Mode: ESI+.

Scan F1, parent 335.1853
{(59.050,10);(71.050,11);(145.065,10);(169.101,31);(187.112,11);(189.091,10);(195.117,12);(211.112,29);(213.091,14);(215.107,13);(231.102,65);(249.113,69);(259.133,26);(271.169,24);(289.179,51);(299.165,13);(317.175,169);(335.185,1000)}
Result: Composition C19H27O5+; not identified further. CE 27.5.
Assigned peaks: m/z 59.050 C3H7O+; m/z 71.050 C4H7O+; m/z 145.065 C10H9O+; m/z 169.101 C13H13+; m/z 187.112 C13H15O+; m/z 189.091 C12H13O2+; m/z 215.107 C14H15O2+; m/z 231.102 C14H15O3+; m/z 249.113 C14H17O4+ (loss of C5H10O); m/z 259.133 C16H19O3+ (loss of C3H8O2); m/z 271.169 C18H23O2+ (loss of CH2O2 + H2O); m/z 299.165 C19H23O3+ (loss of 2 H2O); m/z 317.175 C19H25O4+ (loss of H2O); m/z 335.185 C19H27O5+ precursor

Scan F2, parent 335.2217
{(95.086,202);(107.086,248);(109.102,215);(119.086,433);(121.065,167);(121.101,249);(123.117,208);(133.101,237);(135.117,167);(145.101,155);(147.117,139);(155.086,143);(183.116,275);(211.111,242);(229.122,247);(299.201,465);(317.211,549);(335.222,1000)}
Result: Composition C20H31O4+; not identified further. CE 27.5.
Assigned peaks: m/z 95.086 C7H11+; m/z 107.086 C8H11+; m/z 109.102 C8H13+; m/z 119.086 C9H11+; m/z 121.065 C8H9O+; m/z 121.101 C9H13+; m/z 123.117 C9H15+; m/z 133.101 C10H13+; m/z 135.117 C10H15+; m/z 145.101 C11H13+; m/z 147.117 C11H15+; m/z 155.086 C12H11+; m/z 183.116 C14H15+; m/z 299.201 C20H27O2+ (loss of 2 H2O); m/z 317.211 C20H29O3+ (loss of H2O); m/z 335.222 C20H31O4+ precursor

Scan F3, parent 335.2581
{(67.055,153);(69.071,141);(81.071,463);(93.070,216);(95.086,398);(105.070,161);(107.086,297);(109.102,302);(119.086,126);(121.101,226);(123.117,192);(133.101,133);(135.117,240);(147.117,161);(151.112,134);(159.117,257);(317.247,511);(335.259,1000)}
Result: Composition C21H35O3+; not identified further. CE 27.5.
Assigned peaks: m/z 67.055 C5H7+; m/z 69.071 C5H9+; m/z 81.071 C6H9+; m/z 93.070 C7H9+; m/z 95.086 C7H11+; m/z 105.070 C8H9+; m/z 107.086 C8H11+; m/z 109.102 C8H13+; m/z 119.086 C9H11+; m/z 121.101 C9H13+; m/z 123.117 C9H15+; m/z 133.101 C10H13+; m/z 135.117 C10H15+; m/z 147.117 C11H15+; m/z 151.112 C10H15O+; m/z 159.117 C12H15+; m/z 317.247 C21H33O2+ (loss of H2O); m/z 335.259 C21H35O3+ precursor

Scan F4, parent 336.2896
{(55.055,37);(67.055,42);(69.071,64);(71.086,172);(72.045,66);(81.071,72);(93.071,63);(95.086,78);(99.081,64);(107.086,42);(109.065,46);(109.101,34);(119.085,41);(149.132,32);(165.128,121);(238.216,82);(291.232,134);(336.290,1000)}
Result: Composition C21H38NO2+; not identified further. CE 27.5.
Assigned peaks: m/z 55.055 C4H7+; m/z 67.055 C5H7+; m/z 69.071 C5H9+; m/z 71.086 C5H11+; m/z 72.045 C3H6NO+; m/z 81.071 C6H9+; m/z 93.071 C7H9+; m/z 95.086 C7H11+; m/z 99.081 C6H11O+; m/z 107.086 C8H11+; m/z 109.065 C7H9O+; m/z 109.101 C8H13+; m/z 119.085 C9H11+; m/z 149.132 C11H17+; m/z 165.128 C11H17O+; m/z 238.216 C15H28NO+ (loss of C6H10O); m/z 291.232 C19H31O2+ (loss of C2H7N); m/z 336.290 C21H38NO2+ precursor

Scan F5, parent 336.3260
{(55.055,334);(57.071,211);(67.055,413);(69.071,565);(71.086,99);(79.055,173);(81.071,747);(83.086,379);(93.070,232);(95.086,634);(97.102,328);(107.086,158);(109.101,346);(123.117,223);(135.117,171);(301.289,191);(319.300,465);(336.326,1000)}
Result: Composition C22H42NO+; not identified further. CE 27.5.
Assigned peaks: m/z 55.055 C4H7+; m/z 57.071 C4H9+; m/z 67.055 C5H7+; m/z 69.071 C5H9+; m/z 71.086 C5H11+; m/z 79.055 C6H7+; m/z 81.071 C6H9+; m/z 83.086 C6H11+; m/z 93.070 C7H9+; m/z 95.086 C7H11+; m/z 97.102 C7H13+; m/z 107.086 C8H11+; m/z 109.101 C8H13+; m/z 123.117 C9H15+; m/z 135.117 C10H15+; m/z 301.289 C22H37+ (loss of H2O + NH3); m/z 319.300 C22H39O+ (loss of NH3); m/z 336.326 C22H42NO+ precursor

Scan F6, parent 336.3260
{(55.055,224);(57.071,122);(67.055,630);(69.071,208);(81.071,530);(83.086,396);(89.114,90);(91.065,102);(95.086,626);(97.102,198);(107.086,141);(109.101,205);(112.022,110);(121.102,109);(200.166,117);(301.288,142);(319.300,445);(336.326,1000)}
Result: Composition C22H42NO+; not identified further. CE 27.5.
Assigned peaks: m/z 55.055 C4H7+; m/z 57.071 C4H9+; m/z 67.055 C5H7+; m/z 69.071 C5H9+; m/z 81.071 C6H9+; m/z 83.086 C6H11+; m/z 95.086 C7H11+; m/z 97.102 C7H13+; m/z 107.086 C8H11+; m/z 109.101 C8H13+; m/z 121.102 C9H13+; m/z 319.300 C22H39O+ (loss of NH3); m/z 336.326 C22H42NO+ precursor

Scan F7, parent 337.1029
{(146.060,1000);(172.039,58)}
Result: Best formula C15H16N2O7 as [M+H]+; not identified further. CE 27.5.
Assigned peaks: m/z 146.060 C9H8NO+; m/z 172.039 C10H6NO2+

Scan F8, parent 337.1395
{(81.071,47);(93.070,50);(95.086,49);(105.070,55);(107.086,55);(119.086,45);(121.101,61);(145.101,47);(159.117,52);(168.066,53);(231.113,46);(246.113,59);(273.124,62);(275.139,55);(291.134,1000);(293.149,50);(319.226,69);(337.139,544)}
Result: C16H21N2O6+; most likely C16H20N2O6 as [M+H]+. No structure assigned. CE 27.5.
Assigned peaks: m/z 81.071 C6H9+; m/z 93.070 C7H9+; m/z 95.086 C7H11+; m/z 105.070 C8H9+; m/z 107.086 C8H11+; m/z 119.086 C9H11+; m/z 121.101 C9H13+; m/z 145.101 C11H13+; m/z 159.117 C12H15+; m/z 168.066 C8H10NO3+; m/z 231.113 C13H15N2O2+; m/z 246.113 C14H16NO3+ (loss of C2H5NO3); m/z 273.124 C15H17N2O3+ (loss of CH2O2 + H2O); m/z 275.139 C15H19N2O3+ (loss of CH2O3); m/z 291.134 C15H19N2O4+ (loss of CH2O2); m/z 293.149 C15H21N2O4+ (loss of CO2); m/z 337.139 C16H21N2O6+ precursor

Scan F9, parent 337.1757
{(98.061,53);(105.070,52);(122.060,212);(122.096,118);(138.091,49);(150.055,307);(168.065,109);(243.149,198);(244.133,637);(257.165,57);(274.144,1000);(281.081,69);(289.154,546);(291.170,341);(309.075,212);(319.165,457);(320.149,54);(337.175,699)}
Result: C17H25N2O5+; most likely C17H24N2O5 as [M+H]+. No structure assigned. CE 27.5.
Assigned peaks: m/z 98.061 C5H8NO+; m/z 105.070 C8H9+; m/z 122.060 C7H8NO+; m/z 122.096 C8H12N+; m/z 138.091 C8H12NO+; m/z 150.055 C8H8NO2+; m/z 168.065 C8H10NO3+; m/z 243.149 C15H19N2O+ (loss of C2H6O4); m/z 244.133 C15H18NO2+ (loss of C2H7NO3); m/z 257.165 C16H21N2O+ (loss of CH4O4); m/z 274.144 C16H20NO3+ (loss of CH5NO2); m/z 289.154 C16H21N2O3+ (loss of CH4O2); m/z 291.170 C16H23N2O3+ (loss of CH2O2); m/z 319.165 C17H23N2O4+ (loss of H2O); m/z 320.149 C17H22NO5+ (loss of NH3); m/z 337.175 C17H25N2O5+ precursor

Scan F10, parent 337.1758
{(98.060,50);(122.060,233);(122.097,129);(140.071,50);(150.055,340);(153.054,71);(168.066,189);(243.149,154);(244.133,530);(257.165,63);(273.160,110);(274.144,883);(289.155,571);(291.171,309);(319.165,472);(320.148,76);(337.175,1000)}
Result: C17H25N2O5+; most likely C17H24N2O5 as [M+H]+. No structure assigned. CE 27.5.
Assigned peaks: m/z 98.060 C5H8NO+; m/z 122.060 C7H8NO+; m/z 122.097 C8H12N+; m/z 140.071 C7H10NO2+; m/z 150.055 C8H8NO2+; m/z 153.054 C8H9O3+; m/z 168.066 C8H10NO3+; m/z 243.149 C15H19N2O+ (loss of C2H6O4); m/z 244.133 C15H18NO2+ (loss of C2H7NO3); m/z 257.165 C16H21N2O+ (loss of CH4O4); m/z 273.160 C16H21N2O2+ (loss of CH2O2 + H2O); m/z 274.144 C16H20NO3+ (loss of CH5NO2); m/z 289.155 C16H21N2O3+ (loss of CH4O2); m/z 291.171 C16H23N2O3+ (loss of CH2O2); m/z 319.165 C17H23N2O4+ (loss of H2O); m/z 337.175 C17H25N2O5+ precursor

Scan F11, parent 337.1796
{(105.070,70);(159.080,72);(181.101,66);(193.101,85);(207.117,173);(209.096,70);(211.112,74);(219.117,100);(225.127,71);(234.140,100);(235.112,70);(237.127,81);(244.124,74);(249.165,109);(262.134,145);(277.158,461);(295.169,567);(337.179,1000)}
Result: Composition C22H25O3+; not identified further. CE 27.5.
Assigned peaks: m/z 105.070 C8H9+; m/z 159.080 C11H11O+; m/z 181.101 C14H13+; m/z 193.101 C15H13+; m/z 207.117 C16H15+; m/z 209.096 C15H13O+; m/z 211.112 C15H15O+; m/z 219.117 C17H15+; m/z 225.127 C16H17O+; m/z 234.140 C18H18+•; m/z 235.112 C17H15O+; m/z 237.127 C17H17O+; m/z 244.124 C19H16+•; m/z 249.165 C19H21+ (loss of C3H4O3); m/z 277.158 C20H21O+ (loss of C2H4O2); m/z 295.169 C20H23O2+ (loss of C2H2O); m/z 337.179 C22H25O3+ precursor

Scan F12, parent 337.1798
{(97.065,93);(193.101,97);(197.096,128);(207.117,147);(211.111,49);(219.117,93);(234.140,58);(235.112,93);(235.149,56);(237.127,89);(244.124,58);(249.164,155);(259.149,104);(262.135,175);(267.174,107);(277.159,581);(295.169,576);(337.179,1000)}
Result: Composition C22H25O3+; not identified further. CE 27.5.
Assigned peaks: m/z 97.065 C6H9O+; m/z 193.101 C15H13+; m/z 197.096 C14H13O+; m/z 207.117 C16H15+; m/z 211.111 C15H15O+; m/z 219.117 C17H15+; m/z 235.112 C17H15O+; m/z 235.149 C18H19+; m/z 237.127 C17H17O+; m/z 249.164 C19H21+ (loss of C3H4O3); m/z 259.149 C20H19+ (loss of C2H6O3); m/z 262.135 C19H18O+•; m/z 267.174 C19H23O+ (loss of C3H2O2); m/z 277.159 C20H21O+ (loss of C2H4O2); m/z 295.169 C20H23O2+ (loss of C2H2O); m/z 337.179 C22H25O3+ precursor

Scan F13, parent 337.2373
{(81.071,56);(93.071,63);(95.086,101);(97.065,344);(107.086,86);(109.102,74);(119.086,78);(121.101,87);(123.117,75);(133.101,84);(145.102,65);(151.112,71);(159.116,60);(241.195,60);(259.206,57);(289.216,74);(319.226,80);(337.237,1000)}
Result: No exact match. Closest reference: FA 18:2;O3 ([M+H-2H2O]+ 293.2111), shifted by +44.0262 (+C2H4O). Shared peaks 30, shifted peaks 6. Ion formula C20H33O4+. The scaffold is a hypothesis. CE 27.5.
Assigned peaks: m/z 81.071 C6H9+; m/z 93.071 C7H9+; m/z 95.086 C7H11+; m/z 97.065 C6H9O+; m/z 107.086 C8H11+; m/z 109.102 C8H13+; m/z 119.086 C9H11+; m/z 121.101 C9H13+; m/z 123.117 C9H15+; m/z 133.101 C10H13+; m/z 145.102 C11H13+; m/z 151.112 C10H15O+; m/z 159.116 C12H15+; m/z 319.226 C20H31O3+ (loss of H2O); m/z 337.237 C20H33O4+ precursor

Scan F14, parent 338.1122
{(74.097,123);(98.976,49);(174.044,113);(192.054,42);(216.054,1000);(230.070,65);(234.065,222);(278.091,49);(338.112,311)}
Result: Unknown. CE 27.5.

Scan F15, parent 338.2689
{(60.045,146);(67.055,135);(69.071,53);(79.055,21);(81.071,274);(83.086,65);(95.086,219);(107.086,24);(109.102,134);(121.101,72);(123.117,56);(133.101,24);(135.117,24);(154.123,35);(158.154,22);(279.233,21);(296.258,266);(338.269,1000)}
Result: Composition C20H36NO3+; not identified further. CE 27.5.
Assigned peaks: m/z 60.045 C2H6NO+; m/z 67.055 C5H7+; m/z 69.071 C5H9+; m/z 79.055 C6H7+; m/z 81.071 C6H9+; m/z 83.086 C6H11+; m/z 95.086 C7H11+; m/z 107.086 C8H11+; m/z 109.102 C8H13+; m/z 121.101 C9H13+; m/z 123.117 C9H15+; m/z 133.101 C10H13+; m/z 135.117 C10H15+; m/z 154.123 C9H16NO+; m/z 158.154 C9H20NO+; m/z 279.233 C18H31O2+ (loss of C2H5NO); m/z 296.258 C18H34NO2+ (loss of C2H2O); m/z 338.269 C20H36NO3+ precursor

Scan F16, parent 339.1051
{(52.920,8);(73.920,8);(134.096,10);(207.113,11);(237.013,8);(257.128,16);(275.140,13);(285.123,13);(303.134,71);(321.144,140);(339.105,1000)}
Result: Unassigned. CE 27.5.

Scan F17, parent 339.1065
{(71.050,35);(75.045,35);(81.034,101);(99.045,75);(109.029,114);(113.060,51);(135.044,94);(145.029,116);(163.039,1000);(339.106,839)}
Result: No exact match. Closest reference: Chlorogenic Acid, O=C(C=Cc1ccc(O)c(O)c1)OC1CC(O)(C(=O)O)CC(O)C1O ([M+H-H2O]+ 337.0918), shifted by +2.0157 (+H2). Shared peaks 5, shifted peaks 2. That gives C16H19O8+. Reads as two more hydrogens (a reduced form). The formula is firmer than the structure. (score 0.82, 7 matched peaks). CE 27.5.
Assigned peaks: m/z 71.050 C4H7O+; m/z 113.060 C6H9O2+; m/z 135.044 C8H7O2+; m/z 145.029 C9H5O2+; m/z 163.039 C9H7O3+; m/z 339.106 C16H19O8+ precursor

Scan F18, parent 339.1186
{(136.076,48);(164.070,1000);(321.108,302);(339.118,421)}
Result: Best ion formula, uncertain: C15H19N2O7+. CE 27.5.
Assigned peaks: m/z 136.076 C8H10NO+; m/z 164.070 C9H10NO2+; m/z 321.108 C15H17N2O6+ (loss of H2O); m/z 339.118 C15H19N2O7+ precursor

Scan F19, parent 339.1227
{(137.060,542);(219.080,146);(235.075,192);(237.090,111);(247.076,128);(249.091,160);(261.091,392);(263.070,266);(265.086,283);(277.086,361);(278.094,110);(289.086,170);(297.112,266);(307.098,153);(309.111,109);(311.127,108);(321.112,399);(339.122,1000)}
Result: Composition C20H19O5+; not identified further. CE 27.5.
Assigned peaks: m/z 137.060 C8H9O2+; m/z 219.080 C16H11O+; m/z 235.075 C16H11O2+; m/z 237.090 C16H13O2+; m/z 247.076 C17H11O2+ (loss of C3H8O3); m/z 249.091 C17H13O2+ (loss of C3H6O3); m/z 261.091 C18H13O2+ (loss of C2H6O3); m/z 263.070 C17H11O3+ (loss of C3H8O2); m/z 265.086 C17H13O3+ (loss of C3H6O2); m/z 277.086 C18H13O3+ (loss of C2H6O2); m/z 278.094 C18H14O3+•; m/z 289.086 C19H13O3+ (loss of CH6O2); m/z 297.112 C18H17O4+ (loss of C2H2O); m/z 321.112 C20H17O4+ (loss of H2O); m/z 339.122 C20H19O5+ precursor

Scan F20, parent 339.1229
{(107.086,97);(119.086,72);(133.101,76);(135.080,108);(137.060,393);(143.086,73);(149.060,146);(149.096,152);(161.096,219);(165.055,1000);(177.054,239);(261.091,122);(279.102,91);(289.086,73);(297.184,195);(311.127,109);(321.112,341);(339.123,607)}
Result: Composition C20H19O5+; not identified further. CE 27.5.
Assigned peaks: m/z 107.086 C8H11+; m/z 119.086 C9H11+; m/z 133.101 C10H13+; m/z 135.080 C9H11O+; m/z 137.060 C8H9O2+; m/z 143.086 C11H11+; m/z 149.060 C9H9O2+; m/z 149.096 C10H13O+; m/z 161.096 C11H13O+; m/z 165.055 C9H9O3+; m/z 177.054 C10H9O3+; m/z 261.091 C18H13O2+ (loss of C2H6O3); m/z 279.102 C18H15O3+ (loss of C2H4O2); m/z 289.086 C19H13O3+ (loss of CH6O2); m/z 321.112 C20H17O4+ (loss of H2O); m/z 339.123 C20H19O5+ precursor

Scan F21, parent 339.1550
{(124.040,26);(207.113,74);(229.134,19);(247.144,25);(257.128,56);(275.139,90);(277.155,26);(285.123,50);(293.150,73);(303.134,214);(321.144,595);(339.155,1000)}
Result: C16H23N2O6+; most likely C16H22N2O6 as [M+H]+. No structure assigned. CE 27.5.
Assigned peaks: m/z 124.040 C6H6NO2+; m/z 207.113 C11H15N2O2+; m/z 247.144 C14H19N2O2+ (loss of C2H4O4); m/z 257.128 C15H17N2O2+ (loss of CH6O4); m/z 275.139 C15H19N2O3+ (loss of CH2O2 + H2O); m/z 277.155 C15H21N2O3+ (loss of CH2O3); m/z 285.123 C16H17N2O3+ (loss of 3 H2O); m/z 293.150 C15H21N2O4+ (loss of CH2O2); m/z 303.134 C16H19N2O4+ (loss of 2 H2O); m/z 321.144 C16H21N2O5+ (loss of H2O); m/z 339.155 C16H23N2O6+ precursor

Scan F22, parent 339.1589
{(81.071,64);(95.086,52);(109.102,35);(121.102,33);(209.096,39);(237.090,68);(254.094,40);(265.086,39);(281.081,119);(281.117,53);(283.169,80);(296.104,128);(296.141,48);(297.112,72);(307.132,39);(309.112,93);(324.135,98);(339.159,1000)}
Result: Composition C21H23O4+; not identified further. CE 27.5.
Assigned peaks: m/z 81.071 C6H9+; m/z 95.086 C7H11+; m/z 109.102 C8H13+; m/z 121.102 C9H13+; m/z 209.096 C15H13O+; m/z 254.094 C16H14O3+•; m/z 265.086 C17H13O3+ (loss of C4H10O); m/z 281.081 C17H13O4+ (loss of C4H10); m/z 281.117 C18H17O3+ (loss of C3H6O); m/z 283.169 C19H23O2+ (loss of C2O2); m/z 296.104 C18H16O4+•; m/z 296.141 C19H20O3+•; m/z 297.112 C18H17O4+ (loss of C3H6); m/z 309.112 C19H17O4+ (loss of C2H6); m/z 324.135 C20H20O4+•; m/z 339.159 C21H23O4+ precursor

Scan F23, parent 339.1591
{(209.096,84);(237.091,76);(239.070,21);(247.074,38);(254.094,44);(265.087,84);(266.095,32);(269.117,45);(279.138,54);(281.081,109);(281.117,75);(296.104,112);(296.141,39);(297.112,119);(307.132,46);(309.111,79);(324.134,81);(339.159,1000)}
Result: Composition C21H23O4+; not identified further. CE 27.5.
Assigned peaks: m/z 209.096 C15H13O+; m/z 237.091 C16H13O2+; m/z 239.070 C15H11O3+; m/z 254.094 C16H14O3+•; m/z 265.087 C17H13O3+ (loss of C4H10O); m/z 266.095 C17H14O3+•; m/z 269.117 C17H17O3+ (loss of C4H6O); m/z 279.138 C19H19O2+ (loss of C2H4O2); m/z 281.081 C17H13O4+ (loss of C4H10); m/z 281.117 C18H17O3+ (loss of C3H6O); m/z 296.104 C18H16O4+•; m/z 296.141 C19H20O3+•; m/z 297.112 C18H17O4+ (loss of C3H6); m/z 309.111 C19H17O4+ (loss of C2H6); m/z 339.159 C21H23O4+ precursor

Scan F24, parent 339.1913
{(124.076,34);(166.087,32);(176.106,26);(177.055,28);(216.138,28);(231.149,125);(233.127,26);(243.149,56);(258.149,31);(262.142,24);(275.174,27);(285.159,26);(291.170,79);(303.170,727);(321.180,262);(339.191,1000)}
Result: C17H27N2O5+; most likely C17H26N2O5 as [M+H]+. No structure assigned. CE 27.5.
Assigned peaks: m/z 124.076 C7H10NO+; m/z 166.087 C9H12NO2+; m/z 231.149 C14H19N2O+; m/z 243.149 C15H19N2O+ (loss of C2H8O4); m/z 258.149 C16H20NO2+ (loss of CH7NO3); m/z 291.170 C16H23N2O3+ (loss of CH4O2); m/z 303.170 C17H23N2O3+ (loss of 2 H2O); m/z 321.180 C17H25N2O4+ (loss of H2O); m/z 339.191 C17H27N2O5+ precursor

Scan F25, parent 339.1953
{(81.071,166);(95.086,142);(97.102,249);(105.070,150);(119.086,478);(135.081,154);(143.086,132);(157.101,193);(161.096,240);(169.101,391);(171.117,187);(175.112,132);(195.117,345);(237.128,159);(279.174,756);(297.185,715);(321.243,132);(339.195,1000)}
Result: Composition C22H27O3+; not identified further. CE 27.5.
Assigned peaks: m/z 81.071 C6H9+; m/z 95.086 C7H11+; m/z 97.102 C7H13+; m/z 105.070 C8H9+; m/z 119.086 C9H11+; m/z 135.081 C9H11O+; m/z 143.086 C11H11+; m/z 157.101 C12H13+; m/z 161.096 C11H13O+; m/z 169.101 C13H13+; m/z 171.117 C13H15+; m/z 175.112 C12H15O+; m/z 195.117 C15H15+; m/z 237.128 C17H17O+; m/z 279.174 C20H23O+ (loss of C2H4O2); m/z 297.185 C20H25O2+ (loss of C2H2O); m/z 339.195 C22H27O3+ precursor

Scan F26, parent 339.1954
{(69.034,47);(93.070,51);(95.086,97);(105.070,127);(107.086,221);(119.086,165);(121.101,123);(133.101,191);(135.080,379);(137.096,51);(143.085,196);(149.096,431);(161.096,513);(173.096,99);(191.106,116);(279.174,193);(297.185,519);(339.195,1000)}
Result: Composition C22H27O3+; not identified further. CE 27.5.
Assigned peaks: m/z 69.034 C4H5O+; m/z 93.070 C7H9+; m/z 95.086 C7H11+; m/z 105.070 C8H9+; m/z 107.086 C8H11+; m/z 119.086 C9H11+; m/z 121.101 C9H13+; m/z 133.101 C10H13+; m/z 135.080 C9H11O+; m/z 137.096 C9H13O+; m/z 143.085 C11H11+; m/z 149.096 C10H13O+; m/z 161.096 C11H13O+; m/z 173.096 C12H13O+; m/z 191.106 C12H15O2+; m/z 279.174 C20H23O+ (loss of C2H4O2); m/z 297.185 C20H25O2+ (loss of C2H2O); m/z 339.195 C22H27O3+ precursor

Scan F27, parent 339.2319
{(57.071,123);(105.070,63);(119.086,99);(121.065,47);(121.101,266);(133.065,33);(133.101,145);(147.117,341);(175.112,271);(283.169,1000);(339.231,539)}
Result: Composition C23H31O2+; not identified further. CE 27.5.
Assigned peaks: m/z 57.071 C4H9+; m/z 105.070 C8H9+; m/z 119.086 C9H11+; m/z 121.065 C8H9O+; m/z 121.101 C9H13+; m/z 133.101 C10H13+; m/z 147.117 C11H15+; m/z 175.112 C12H15O+; m/z 283.169 C19H23O2+ (loss of C4H8); m/z 339.231 C23H31O2+ precursor

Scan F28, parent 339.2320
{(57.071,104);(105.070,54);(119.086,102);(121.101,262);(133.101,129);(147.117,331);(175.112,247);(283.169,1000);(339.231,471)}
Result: Composition C23H31O2+; not identified further. CE 27.5.
Assigned peaks: m/z 57.071 C4H9+; m/z 105.070 C8H9+; m/z 119.086 C9H11+; m/z 121.101 C9H13+; m/z 133.101 C10H13+; m/z 147.117 C11H15+; m/z 175.112 C12H15O+; m/z 283.169 C19H23O2+ (loss of C4H8); m/z 339.231 C23H31O2+ precursor

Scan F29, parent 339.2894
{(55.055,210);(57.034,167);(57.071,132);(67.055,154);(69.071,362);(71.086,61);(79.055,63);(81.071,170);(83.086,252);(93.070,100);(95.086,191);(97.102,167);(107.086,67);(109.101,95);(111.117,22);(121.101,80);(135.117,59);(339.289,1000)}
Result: C21H39O3+; most likely C21H40O4 as [M+H-H2O]+. No structure assigned. Class: Glycerolipids. CE 27.5.
Assigned peaks: m/z 55.055 C4H7+; m/z 57.034 C3H5O+; m/z 57.071 C4H9+; m/z 67.055 C5H7+; m/z 69.071 C5H9+; m/z 71.086 C5H11+; m/z 79.055 C6H7+; m/z 81.071 C6H9+; m/z 83.086 C6H11+; m/z 93.070 C7H9+; m/z 95.086 C7H11+; m/z 97.102 C7H13+; m/z 107.086 C8H11+; m/z 109.101 C8H13+; m/z 111.117 C8H15+; m/z 121.101 C9H13+; m/z 135.117 C10H15+; m/z 339.289 C21H39O3+ precursor

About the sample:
Species named by the depositors: Taxus wallichiana var. chinensis
Instrument: Q Exactive
Title: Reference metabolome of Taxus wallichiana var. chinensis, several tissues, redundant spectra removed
